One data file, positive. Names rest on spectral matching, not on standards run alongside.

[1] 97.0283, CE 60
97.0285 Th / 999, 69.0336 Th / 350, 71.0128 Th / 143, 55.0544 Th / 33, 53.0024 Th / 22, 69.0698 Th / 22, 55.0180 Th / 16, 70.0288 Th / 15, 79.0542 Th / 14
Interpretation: Composition C5H5O2+; not identified further. RT 473 s.
Peak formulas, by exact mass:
97.0285: C5H5O2+ precursor
71.0128: C3H3O2+
69.0336: C4H5O+
55.0180: C3H3O+
53.0024: C3HO+

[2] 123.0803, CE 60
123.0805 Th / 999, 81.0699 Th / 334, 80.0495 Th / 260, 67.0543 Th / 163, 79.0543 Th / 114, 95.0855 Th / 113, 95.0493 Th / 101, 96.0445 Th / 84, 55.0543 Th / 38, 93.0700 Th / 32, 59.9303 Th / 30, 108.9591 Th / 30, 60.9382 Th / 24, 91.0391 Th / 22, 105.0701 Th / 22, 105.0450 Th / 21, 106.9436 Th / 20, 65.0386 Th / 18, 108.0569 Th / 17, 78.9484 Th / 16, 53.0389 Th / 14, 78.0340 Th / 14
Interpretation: Ion C8H11O+, likely [M+H]+ of C8H10O; structure open. RT 476 s.
Structure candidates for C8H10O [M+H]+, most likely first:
3,4-Xylenol, Cc1ccc(O)cc1C: 0.07
2,6-Xylenol, Cc1cccc(C)c1O: 0.05
2-Methylbenzyl alcohol, Cc1ccccc1CO: 0.04
2,4-dimethylphenol, Cc1ccc(O)c(C)c1: 0.04
2,3-dimethylphenol, Cc1cccc(O)c1C: 0.03
something else: 0.77
Peak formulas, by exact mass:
123.0805: C8H11O+ precursor
105.0701: C8H9+
95.0855: C7H11+
95.0493: C6H7O+
93.0700: C7H9+
81.0699: C6H9+
79.0543: C6H7+
67.0543: C5H7+
65.0386: C5H5+
55.0543: C4H7+
53.0389: C4H5+

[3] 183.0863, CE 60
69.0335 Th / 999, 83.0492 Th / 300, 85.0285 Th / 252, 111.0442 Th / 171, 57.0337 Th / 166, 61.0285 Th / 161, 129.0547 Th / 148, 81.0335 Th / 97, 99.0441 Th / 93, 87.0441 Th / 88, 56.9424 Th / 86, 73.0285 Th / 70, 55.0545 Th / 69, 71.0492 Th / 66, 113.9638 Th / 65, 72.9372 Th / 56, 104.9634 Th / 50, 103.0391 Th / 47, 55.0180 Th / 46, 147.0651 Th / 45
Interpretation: Tentative: Mannitol (C6H14O6, [M+H]+), OCC(O)C(O)C(O)C(O)CO, or a close isomer. (Organooxygen compounds). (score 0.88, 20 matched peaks). RT 479 s.
Peak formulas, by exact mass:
147.0651: C6H11O4+
129.0547: C6H9O3+
111.0442: C6H7O2+
103.0391: C4H7O3+
99.0441: C5H7O2+
87.0441: C4H7O2+
85.0285: C4H5O2+
83.0492: C5H7O+
81.0335: C5H5O+
73.0285: C3H5O2+
71.0492: C4H7O+
69.0335: C4H5O+
61.0285: C2H5O2+
57.0337: C3H5O+
55.0545: C4H7+
55.0180: C3H3O+

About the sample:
Species: Cormus domestica
MS platform: Thermo Q Exactive Orbitrap
Time: T2 (ripening stage 2)
Extract: ethanol:water 4:1
Method: positive mode, data-dependent top5 MS2
Material: fruit
Sample: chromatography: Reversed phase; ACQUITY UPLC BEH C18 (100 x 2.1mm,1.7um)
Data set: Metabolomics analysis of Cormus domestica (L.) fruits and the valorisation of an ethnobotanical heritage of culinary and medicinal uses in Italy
